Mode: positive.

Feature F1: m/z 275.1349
72.0450	19	C3H6NO+
88.0398	10	C3H6NO2+ loss of C7H13N3O3
95.0608	4
105.0662	29	C3H9N2O2+ loss of C7H10N2O3
114.0552	100	C5H8NO2+ loss of C5H11N3O3
131.0451	3
141.0658	15	C6H9N2O2+ loss of C4H10N2O3
142.0498	12	C6H8NO3+ loss of C4H11N3O2
154.0974	6	C7H12N3O+ loss of C3H7NO4
162.0872	16	C5H12N3O3+ loss of C5H7NO2
171.0763	5	C7H11N2O3+ loss of C3H8N2O2
172.1078	3
200.1029	13	C8H14N3O3+ loss of C2H5NO2
201.0870	4	C8H13N2O4+ loss of C2H6N2O
218.1134	16	C8H16N3O4+ loss of C2H3NO
244.0927	10	C9H14N3O5+ loss of CH5N
275.1341	4	C10H19N4O5+ precursor
ID: Likely formula C10H18N4O5 ([M+H]+, ion C10H19N4O5+). tR 273 s.

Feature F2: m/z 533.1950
83.0109	2	C2H4NaO2+
84.0450	3	C4H6NO+
96.0448	4	C5H6NO+
98.0604	2	C5H8NO+
113.0213	3	C3H6NaO3+
124.0374	1
126.0551	4	C6H8NO2+
138.0550	25	C7H8NO2+
143.0314	2	C4H8NaO4+
144.0655	2	C6H10NO3+
148.0369	4	C6H7NNaO2+
168.0656	1
190.0473	2	C8H9NNaO3+
208.0581	11	C8H11NNaO4+
226.0686	35	C8H13NNaO5+
244.0791	24	C8H15NNaO6+
258.0928	4	C18H12NO+
298.0898	7	C11H17NNaO7+
300.1049	3
330.1160	10	C12H21NNaO8+
351.1163	9	C14H20N2NaO7+ loss of C6H14O6
411.1374	14	C16H24N2NaO9+ loss of C4H10O4
429.1481	8	C16H26N2NaO10+ loss of C4H8O3
461.1741	21	C17H30N2NaO11+ loss of C3H4O2
501.1690	39	C19H30N2NaO12+ loss of CH4O
533.1954	100	C20H34N2NaO13+ precursor
ID: Likely formula C20H34N2O13 ([M+Na]+, ion C20H34N2NaO13+). Likely class: Organooxygen compounds. tR 239 s.
Chance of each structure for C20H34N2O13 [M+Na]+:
  COC1OC(CO)C(OC2OC(CO)C(O)C(O)C2NC(C)=O)C(OC(C)C(=O)O)C1NC(C)=O (in silico) (18%)
  other (82%)

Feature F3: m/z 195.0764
70.0658	11	C4H8N+ loss of C5H3NO3
125.0712	100	C6H9N2O+ loss of C3H2O2
136.0476	5
153.0659	14	C7H9N2O2+ loss of C2H2O
171.0764	3
195.0765	42	C9H11N2O3+ precursor
ID: The ion is C9H11N2O3+. tR 241 s.

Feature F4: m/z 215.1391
70.0658	100	C4H8N+ loss of C6H11NO3
72.0814	23	C4H10N+ loss of C6H9NO3
74.0607	7	C3H8NO+ loss of C7H11NO2
82.0658	6	C5H8N+ loss of C5H11NO3
84.0451	5	C4H6NO+ loss of C6H13NO2
84.0814	28	C5H10N+ loss of C5H9NO3
86.0970	64	C5H12N+ loss of C5H7NO3
94.0293	6	C5H4NO+ loss of C5H15NO2
98.0605	6	C5H8NO+ loss of C5H11NO2
98.9847	27
102.0554	6	C4H8NO2+ loss of C6H11NO
114.0553	8	C5H8NO2+ loss of C5H11NO
115.0503	13	C4H7N2O2+ loss of C6H12O
116.0709	26	C5H10NO2+ loss of C5H9NO
121.9664	6
126.0372	7
128.0707	6	C6H10NO2+ loss of C4H9NO
129.1024	25	C6H13N2O+ loss of C4H6O2
140.0344	10
142.1226	6	C8H16NO+ loss of C2H3NO2
144.0767	24
172.9527	5
186.9681	26
187.1438	9	C9H19N2O2+ loss of CO
190.9773	8
197.0033	8
204.9789	12
215.1388	25	C10H19N2O3+ precursor
ID: Likely formula C10H18N2O3 ([M+H]+, ion C10H19N2O3+). tR 297 s.

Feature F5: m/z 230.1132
70.0658	50	C4H8N+ loss of C5H8N2O4
82.0658	5	C5H8N+ loss of C4H8N2O4
84.0813	3
86.0607	4
86.0969	3
100.0761	12	C5H10NO+ loss of C4H6N2O3
113.0713	10	C5H9N2O+ loss of C4H7NO3
114.0553	15	C5H8NO2+ loss of C4H8N2O2
116.0709	4
125.0712	24	C6H9N2O+ loss of C3H7NO3
128.0708	9	C6H10NO2+ loss of C3H6N2O2
154.0499	3
171.0765	100	C7H11N2O3+ loss of C2H5NO
188.1030	5	C7H14N3O3+ loss of C2H2O
212.1639	4
213.0869	13	C9H13N2O4+ loss of NH3
ID: The ion is C9H16N3O4+. tR 332 s.

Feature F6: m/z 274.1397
70.0658	4
72.0451	24	C3H6NO+
72.0815	4	C4H10N+
84.0450	18	C4H6NO+ loss of C7H14N2O4
98.0605	45	C5H8NO+ loss of C6H12N2O4
101.0714	5	C4H9N2O+ loss of C7H11NO4
114.0553	100	C5H8NO2+ loss of C6H12N2O3
115.0869	26	C5H11N2O+ loss of C6H9NO4
130.0500	7	C5H8NO3+ loss of C6H12N2O2
131.0816	16	C5H11N2O2+ loss of C6H9NO3
143.0815	13	C6H11N2O2+ loss of C5H9NO3
144.0656	38	C6H10NO3+ loss of C5H10N2O2
161.0921	61	C6H13N2O3+ loss of C5H7NO2
175.1191	4
256.1293	6	C11H18N3O4+ loss of H2O
274.1394	9	C11H20N3O5+ precursor
ID: Likely formula C11H19N3O5 ([M+H]+, ion C11H20N3O5+). tR 292 s.
Chance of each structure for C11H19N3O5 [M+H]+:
  CNC(=O)CCC(NC(=O)CCNC(C)=O)C(=O)O (in silico) (13%)
  CC(=O)NC(C)C(=O)NC(C)C(=O)NC(C)C(=O)O (12%)
  other (75%)

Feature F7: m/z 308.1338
84.0450	7	C4H6NO+
96.0449	8	C5H6NO+
98.0605	6	C5H8NO+
109.0287	3
125.0793	4
126.0551	19	C6H8NO2+ loss of C6H14O6
138.0550	100	C7H8NO2+ loss of C5H14O6
143.0898	4
144.0656	19	C6H10NO3+ loss of C6H12O5
168.0656	20	C8H10NO3+ loss of C4H12O5
186.0761	19	C8H12NO4+ loss of C4H10O4
276.1077	10	C11H18NO7+ loss of CH4O
ID: Likely formula C12H21NO8 ([M+H]+, ion C12H22NO8+). tR 242 s.
Chance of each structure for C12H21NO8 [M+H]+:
  COC1OC(CO)C(O)C(OC(C)C(=O)O)C1NC(C)=O (47%)
  other (53%)

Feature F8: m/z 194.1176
107.0495	11	C7H7O+ loss of C4H9NO
135.0441	86	C8H7O2+ loss of C3H9N
188.9243	4
194.1176	100	C11H16NO2+ precursor
ID: The ion is C11H16NO2+. tR 280 s.

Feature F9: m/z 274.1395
70.0658	4
72.0450	11	C3H6NO+
72.0815	62	C4H10N+
84.0450	8	C4H6NO+ loss of C7H14N2O4
98.0605	23	C5H8NO+ loss of C6H12N2O4
114.0553	48	C5H8NO2+ loss of C6H12N2O3
115.0869	13	C5H11N2O+ loss of C6H9NO4
118.0866	10	C5H12NO2+ loss of C6H8N2O3
129.1024	100	C6H13N2O+ loss of C5H7NO4
130.0503	3
131.0818	8	C5H11N2O2+ loss of C6H9NO3
144.0656	17	C6H10NO3+ loss of C5H10N2O2
157.0973	25	C7H13N2O2+ loss of C4H7NO3
161.0921	31	C6H13N2O3+ loss of C5H7NO2
175.1189	7
274.1414	4	C11H20N3O5+ precursor
ID: Likely formula C11H19N3O5 ([M+H]+, ion C11H20N3O5+). tR 316 s.
Chance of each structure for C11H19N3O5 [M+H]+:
  CC(=O)NC(C)C(=O)NC(C)C(=O)NC(C)C(=O)O (30%)
  CNC(=O)CCC(NC(=O)CCNC(C)=O)C(=O)O (in silico) (3%)
  other (67%)

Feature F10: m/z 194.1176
107.0495	12	C7H7O+ loss of C4H9NO
135.0442	90	C8H7O2+ loss of C3H9N
194.1176	100	C11H16NO2+ precursor
ID: The ion is C11H16NO2+. tR 314 s.

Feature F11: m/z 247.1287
72.0814	3
74.0607	3
86.0606	17	C4H8NO+ loss of C6H11NO4
88.0398	27	C3H6NO2+ loss of C7H13NO3
98.0605	14	C5H8NO+ loss of C5H11NO4
102.0554	15	C4H8NO2+ loss of C6H11NO3
104.0533	18
106.0502	7	C3H8NO3+ loss of C7H11NO2
126.0551	5	C6H8NO2+ loss of C4H11NO3
132.0656	100	C5H10NO3+ loss of C5H9NO2
144.0656	38	C6H10NO3+ loss of C4H9NO2
ID: Likely formula C10H18N2O5 ([M+H]+, ion C10H19N2O5+). tR 232 s.

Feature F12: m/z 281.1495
72.0815	100	C4H10N+ valine immonium
91.0547	6	C7H7+ benzyl/tropylium
119.0494	7	C8H7O+ loss of C6H14N2O3
136.0758	64	C8H10NO+ tyrosine immonium
165.0547	7	C9H9O3+ (piece *C(Cc1ccc(O)cc1)C(=O)O)
182.0812	16	C9H12NO3+ (piece *NC(Cc1ccc(O)cc1)C(=O)O)
281.1490	7	C14H21N2O4+ precursor
ID: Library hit: Val-Tyr; C14H20N2O4; [M+H]+; CC(C)C(N)C(=O)NC(Cc1ccc(O)cc1)C(=O)O. tR 270 s.

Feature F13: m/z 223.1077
120.0810	100	C8H10N+ phenylalanine immonium
166.0863	39	C9H12NO2+ (piece *NC(Cc1ccccc1)C(=O)O)
177.1022	14	C10H13N2O+ loss of CH2O2
223.1079	3	C11H15N2O3+ precursor
ID: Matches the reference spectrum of Glycyl-L-phenylalanine. Formula C11H14N2O3, ion [M+H]+, structure NCC(=O)NC(Cc1ccccc1)C(=O)O. tR 332 s.

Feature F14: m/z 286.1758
70.0658	29	C4H8N+
72.0815	65	C4H10N+
84.0449	4
84.0814	9	C5H10N+
86.0970	100	C5H12N+
112.0873	5	C5H10N3+ loss of C8H14O4
115.0870	4	C5H11N2O+ loss of C8H13NO3
116.0708	10	C5H10NO2+ loss of C8H14N2O2
123.0555	3
129.1024	3
130.0865	5	C6H12NO2+ loss of C7H12N2O2
147.1127	6	C6H15N2O2+ loss of C7H9NO2
156.1134	7	C7H14N3O+ loss of C6H10O3
158.0925	9	C6H12N3O2+ loss of C7H12O2
175.1194	38
185.1650	47	C10H21N2O+ loss of C3H3NO3
189.1233	7	C8H17N2O3+ loss of C5H7NO
213.1598	20	C11H21N2O2+ loss of C2H3NO2
271.1769	7
ID: Likely formula C13H23N3O4 ([M+H]+, ion C13H24N3O4+). tR 265 s.

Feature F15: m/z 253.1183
87.0558	3	C3H7N2O+ loss of C9H10O3
110.0718	3
120.0811	100	C8H10N+ loss of C4H7NO4
162.0914	4	C10H12NO+ loss of C2H5NO3
166.0864	81	C9H12NO2+ loss of C3H5NO2
188.9248	6
207.1128	22	C11H15N2O2+ loss of CH2O2
229.9278	4
235.1060	6
253.1182	16	C12H17N2O4+ precursor
ID: Formula C12H16N2O4, ion [M+H]+. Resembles Ser-phe (NC(CO)C(=O)NC(Cc1ccccc1)C(=O)O) but not peak for peak; possibly an isomer. tR 302 s.

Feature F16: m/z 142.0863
70.0658	11	C4H8N+ loss of C3H4O2
71.0499	2	C4H7O+ loss of C3H5NO
72.0451	2	C3H6NO+ loss of C4H6O
72.0815	3	C4H10N+ loss of C3H2O2
72.9378	1
79.0552	2	C6H7+ loss of CH5NO2
80.0500	3	C5H6N+ loss of C2H6O2
81.0705	8	C6H9+ loss of CH3NO2
82.0657	1	C5H8N+ loss of C2H4O2
84.0450	10	C4H6NO+ loss of C3H6O
86.0606	4	C4H8NO+ loss of C3H4O
96.0448	6	C5H6NO+ loss of C2H6O
96.0812	10	C6H10N+ loss of CH2O2
98.0606	2	C5H8NO+ loss of C2H4O
100.0397	2	C4H6NO2+ loss of C3H6
100.0760	1	C5H10NO+ loss of C2H2O
112.0397	1	C5H6NO2+ loss of C2H6
112.0759	6	C6H10NO+ loss of CH2O
113.9640	2
114.0553	9	C5H8NO2+ loss of C2H4
114.0917	3	C6H12NO+ loss of CO
116.9663	1
118.9679	1
124.0396	2
124.0759	25	C7H10NO+ loss of H2O
131.9743	1
142.0863	100	C7H12NO2+ precursor
ID: The ion is C7H12NO2+. tR 316 s.

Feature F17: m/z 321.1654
84.0450	5	C4H6NO+
96.0448	4	C5H6NO+
98.0604	6	C5H8NO+
126.0551	17	C6H8NO2+ loss of C7H17NO5
138.0551	100	C7H8NO2+ loss of C6H17NO5
144.0656	18	C6H10NO3+ loss of C7H15NO4
168.0656	25	C8H10NO3+ loss of C5H15NO4
186.0761	32	C8H12NO4+ loss of C5H13NO3
276.1078	41	C11H18NO7+ loss of C2H7N
ID: The ion is C13H25N2O7+. tR 321 s.

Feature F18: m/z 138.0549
70.0658	30
74.0970	4
80.0501	40	C5H6N+ loss of C2H2O2
80.9457	8
81.0342	4
81.0453	4
84.0450	9	C4H6NO+ loss of C3H2O
84.0815	6
86.0607	6
93.0453	5
94.0288	12	C5H4NO+ loss of C2H4O
94.0485	19
94.0656	100	C6H8N+ loss of CO2
95.0497	5
95.0862	3
96.0449	9	C5H6NO+ loss of C2H2O
98.0606	23
98.9563	3
98.9846	16
112.0397	13	C5H6NO2+ loss of C2H2
112.0479	12
112.0760	54
116.9660	83
122.0605	30
122.0798	5
134.9764	3
138.0551	8	C7H8NO2+ precursor
ID: The ion is C7H8NO2+. tR 318 s.

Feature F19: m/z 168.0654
70.0658	22	C4H8N+ loss of C4H2O3
71.0498	49	C4H7O+ loss of C4H3NO2
72.0450	33	C3H6NO+ loss of C5H4O2
82.0657	22	C5H8N+ loss of C3H2O3
84.0449	26	C4H6NO+ loss of C4H4O2
86.0606	17	C4H8NO+ loss of C4H2O2
96.0449	13	C5H6NO+ loss of C3H4O2
96.0811	24	C6H10N+ loss of C2O3
98.0605	8	C5H8NO+ loss of C3H2O2
100.0760	22
102.0555	10	C4H8NO2+ loss of C4H2O
110.0605	37	C6H8NO+ loss of C2H2O2
111.0445	9	C6H7O2+ loss of C2H3NO
114.0553	54	C5H8NO2+ loss of C3H2O
124.0395	17	C6H6NO2+ loss of C2H4O
124.0761	44	C7H10NO+ loss of CO2
126.0552	9	C6H8NO2+ loss of C2H2O
128.0708	100
128.9711	8
138.0549	9	C7H8NO2+ loss of CH2O
142.0498	47	C6H8NO3+ loss of C2H2
142.0864	21
142.1227	8
146.9817	19
148.0794	11
150.0776	72
152.0565	17
152.0707	28
ID: The ion is C8H10NO3+. tR 262 s.

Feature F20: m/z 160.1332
70.0659	5	C4H8N+ loss of C4H10O2
71.0498	14	C4H7O+ loss of C4H11NO
71.0862	6	C5H11+ loss of C3H7NO2
74.0607	7	C3H8NO+ loss of C5H10O
79.0548	8	C6H7+ loss of C2H11NO2
80.0501	11	C5H6N+ loss of C3H12O2
81.0705	64	C6H9+ loss of C2H9NO2
82.0657	5	C5H8N+ loss of C3H10O2
83.0861	10	C6H11+ loss of C2H7NO2
86.0606	28	C4H8NO+ loss of C4H10O
90.0555	5	C3H8NO2+ loss of C5H10
95.0860	16	C7H11+ loss of CH7NO2
96.0813	4
99.0809	5	C6H11O+ loss of C2H7NO
100.1125	5	C6H14N+ loss of C2H4O2
107.0859	12	C8H11+ loss of 2 H2O + NH3
113.0964	12	C7H13O+ loss of CH5NO
113.9640	9
114.1280	21	C7H16N+ loss of CH2O2
118.0655	4
124.0759	26
124.1123	7	C8H14N+ loss of 2 H2O
125.0963	13	C8H13O+ loss of H2O + NH3
130.1228	100	C7H16NO+ loss of CH2O
131.9744	7
142.0864	7
142.1227	52	C8H16NO+ loss of H2O
160.1332	68	C8H18NO2+ precursor
ID: The ion is C8H18NO2+. tR 292 s.

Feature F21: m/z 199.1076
70.0658	68	C4H8N+ loss of C5H7NO3
72.0814	33	C4H10N+ loss of C5H5NO3
74.0608	9	C3H8NO+ loss of C6H7NO2
84.0450	14	C4H6NO+ loss of C5H9NO2
84.0813	7	C5H10N+ loss of C4H5NO3
86.0607	6	C4H8NO+ loss of C5H7NO2
86.0971	100	C5H12N+ loss of C4H3NO3
96.0449	4	C5H6NO+ loss of C4H9NO2
107.0861	5	C8H11+ loss of CH4N2O3
112.0877	6
114.0554	4	C5H8NO2+ loss of C4H7NO
116.0710	85	C5H10NO2+ loss of C4H5NO
127.0869	10	C6H11N2O+ loss of C3H4O2
128.1071	6	C7H14NO+ loss of C2HNO2
130.0506	5	C5H8NO3+ loss of C4H7N
141.1022	6	C7H13N2O+ loss of C2H2O2
145.1015	12
155.0806	6
155.1185	5	C8H15N2O+ loss of CO2
155.9750	6
156.1133	6
158.0925	10
159.1168	8
173.0923	38	C7H13N2O3+ loss of C2H2
173.1289	17
175.1190	29
177.9564	4
184.0968	14
ID: The ion is C9H15N2O3+. tR 311 s.

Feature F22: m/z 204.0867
73.0291	5	C3H5O2+ loss of C5H9NO3
84.0450	7	C4H6NO+ loss of C4H8O4
86.0606	25	C4H8NO+ loss of C4H6O4
114.0553	100	C5H8NO2+ loss of C3H6O3
115.0393	11	C5H7O3+ loss of C3H7NO2
126.0552	6	C6H8NO2+ loss of C2H6O3
132.0657	16	C5H10NO3+ loss of C3H4O2
138.0551	9	C7H8NO2+ loss of CH6O3
144.0656	9	C6H10NO3+ loss of C2H4O2
186.0763	3
204.0866	7	C8H14NO5+ precursor
ID: The ion is C8H14NO5+. tR 299 s.

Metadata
Organism or sample type: Streptomyces clavuligerus
Mass spectrometer: Q Exactive
Genotype: nocE overexpression
Extract: methanol
Project: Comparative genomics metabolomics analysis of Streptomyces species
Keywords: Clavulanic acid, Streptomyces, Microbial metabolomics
